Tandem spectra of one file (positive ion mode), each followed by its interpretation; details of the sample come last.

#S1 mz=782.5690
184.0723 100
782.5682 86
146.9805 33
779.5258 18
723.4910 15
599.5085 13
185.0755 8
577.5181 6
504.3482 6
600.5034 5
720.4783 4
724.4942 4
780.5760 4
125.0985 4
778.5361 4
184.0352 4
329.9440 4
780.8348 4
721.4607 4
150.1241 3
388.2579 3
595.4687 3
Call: Ion formula C42H82NNaO8P+; adduct and structure open. Class: Glycerophospholipids. (p = 0.97). Retention 14.0 min.
Annotated peaks: 782.5682: C42H82NNaO8P+ precursor | 723.4910: C39H73NaO8P+ (C3H9N lost) | 600.5034: C33H72NNaO4P+ (C9H10O4 lost) | 599.5085: C34H73NaO4P+ (C8H9NO4 lost) | 146.9805: C2H5NaO4P+

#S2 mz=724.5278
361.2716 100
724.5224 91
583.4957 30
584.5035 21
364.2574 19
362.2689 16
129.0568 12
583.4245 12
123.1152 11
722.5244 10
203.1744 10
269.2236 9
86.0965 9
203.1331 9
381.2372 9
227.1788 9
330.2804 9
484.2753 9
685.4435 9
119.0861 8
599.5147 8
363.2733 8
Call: Ion formula C41H75NO7P+; adduct and structure open. Class: Glycerophospholipids. (p = 0.97). Retention 14.2 min.
Annotated peaks: 724.5224: C41H75NO7P+ precursor | 599.5147: C36H72O4P+ (C5H3NO3 lost) | 584.5035: C38H66NO3+ (C3H9O4P lost) | 381.2372: C18H38O6P+ | 364.2574: C18H39NO4P+ | 362.2689: C22H36NO3+ | 361.2716: C23H37O3+ | 330.2804: C22H36NO+ | 269.2236: C20H29+ | 227.1788: C17H23+ | 129.0568: C9H7N+• | 119.0861: C9H11+ | 86.0965: C5H12N+

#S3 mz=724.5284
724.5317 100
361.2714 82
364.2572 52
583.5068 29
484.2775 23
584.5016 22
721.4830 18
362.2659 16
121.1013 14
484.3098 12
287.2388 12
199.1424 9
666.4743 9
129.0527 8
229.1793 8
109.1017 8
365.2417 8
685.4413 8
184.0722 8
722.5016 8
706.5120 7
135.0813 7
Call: Ion formula C41H75NO7P+; adduct and structure open. Class: Glycerophospholipids. (p = 0.96). Retention 14.3 min.
Annotated peaks: 724.5317: C41H75NO7P+ precursor | 706.5120: C41H73NO6P+ (H2O lost) | 584.5016: C38H66NO3+ (C3H9O4P lost) | 583.5068: C39H67O3+ (C2H8NO4P lost) | 484.2775: C25H43NO6P+ | 365.2417: C18H38O5P+ | 364.2572: C22H36O4+• | 361.2714: C23H37O3+ | 229.1793: C13H25O3+ | 184.0722: C5H15NO4P+ | 121.1013: C9H13+ | 109.1017: C8H13+

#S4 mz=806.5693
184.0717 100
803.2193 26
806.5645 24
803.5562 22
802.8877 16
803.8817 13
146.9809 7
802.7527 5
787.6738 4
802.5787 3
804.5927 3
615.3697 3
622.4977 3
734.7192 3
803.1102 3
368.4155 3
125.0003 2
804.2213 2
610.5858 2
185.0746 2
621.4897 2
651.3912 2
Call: Ion C46H81NO8P+, likely [M+H]+ of C46H80NO8P; structure open. Class: Glycerophospholipids. (p = 0.95). Retention 14.3 min.
Annotated peaks: 806.5645: C46H81NO8P+ precursor | 184.0717: C5H15NO4P+

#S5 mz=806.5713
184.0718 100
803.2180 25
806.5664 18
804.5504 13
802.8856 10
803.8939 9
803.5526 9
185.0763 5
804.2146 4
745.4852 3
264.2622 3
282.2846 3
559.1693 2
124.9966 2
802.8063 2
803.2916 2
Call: Fragments are those of a phosphatidylcholine. Mass fits PC 38:6, C46H80NO8P, as [M+H]+. Retention 14.3 min.
Annotated peaks: 806.5664: C46H81NO8P+ precursor | 184.0718: C5H15NO4P+

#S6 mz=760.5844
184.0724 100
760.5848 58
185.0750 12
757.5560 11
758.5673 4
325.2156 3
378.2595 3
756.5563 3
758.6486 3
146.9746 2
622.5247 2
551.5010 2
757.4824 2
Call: [M+H]+ of PC 34:1, C42H82NO8P (rule-based lipid annotation). Retention 14.5 min.
Annotated peaks: 760.5848: C42H83NO8P+ precursor | 184.0724: C5H15NO4P+

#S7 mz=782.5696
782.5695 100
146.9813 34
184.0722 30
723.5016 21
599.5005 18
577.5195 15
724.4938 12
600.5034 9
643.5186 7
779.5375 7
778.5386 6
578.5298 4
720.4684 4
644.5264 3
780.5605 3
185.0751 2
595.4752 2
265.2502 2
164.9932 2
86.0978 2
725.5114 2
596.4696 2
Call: Ion C42H82NNaO8P+, likely [M+Na]+ of C42H82NO8P; structure open. Class: Glycerophospholipids. (p = 0.93). Retention 14.6 min.
Annotated peaks: 782.5695: C42H82NNaO8P+ precursor | 725.5114: C39H75NaO8P+ (C3H7N lost) | 644.5264: C40H70NO5+ (C2H12NaO3P lost) | 600.5034: C33H72NNaO4P+ (C9H10O4 lost) | 577.5195: C37H69O4+ | 146.9813: C2H5NaO4P+

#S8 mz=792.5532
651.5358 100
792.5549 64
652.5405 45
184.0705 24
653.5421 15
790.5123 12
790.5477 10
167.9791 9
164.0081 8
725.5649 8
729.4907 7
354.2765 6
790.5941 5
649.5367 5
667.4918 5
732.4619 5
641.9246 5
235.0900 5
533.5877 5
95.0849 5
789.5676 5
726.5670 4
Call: Ion formula C45H79NO8P+; adduct and structure open. (p = 0.99). Retention 14.6 min.
Annotated peaks: 792.5549: C45H79NO8P+ precursor | 651.5358: C43H71O4+ (C2H8NO4P lost) | 95.0849: C7H11+

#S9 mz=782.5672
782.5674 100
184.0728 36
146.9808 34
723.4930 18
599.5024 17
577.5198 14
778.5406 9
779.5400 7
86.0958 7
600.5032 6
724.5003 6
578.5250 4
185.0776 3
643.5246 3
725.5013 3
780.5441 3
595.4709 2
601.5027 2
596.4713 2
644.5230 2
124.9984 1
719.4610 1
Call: Ion formula C42H82NNaO8P+; adduct and structure open. Class: Glycerophospholipids. (p = 0.97). Retention 14.7 min.
Annotated peaks: 782.5674: C42H82NNaO8P+ precursor | 723.4930: C39H73NaO8P+ (C3H9N lost) | 577.5198: C37H69O4+ | 146.9808: C2H5NaO4P+ | 86.0958: C5H12N+

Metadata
Organism: Mus musculus
Mass spectrometer: maXis
Study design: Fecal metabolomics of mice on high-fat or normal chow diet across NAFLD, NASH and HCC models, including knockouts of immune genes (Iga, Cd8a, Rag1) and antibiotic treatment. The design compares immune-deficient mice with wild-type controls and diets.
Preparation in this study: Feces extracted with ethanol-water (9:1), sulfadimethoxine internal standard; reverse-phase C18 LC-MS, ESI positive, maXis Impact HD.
This injection: antibiotics: none; material: feces; treatment: high-fat diet; strain: C57Bl/6; health: NASH, obesity, HCC; extract: ethanol-water (9:1); time: 11 months; genotype: wild type; method: reverse phase C18, ESI positive, maXis Impact HD
Dataset: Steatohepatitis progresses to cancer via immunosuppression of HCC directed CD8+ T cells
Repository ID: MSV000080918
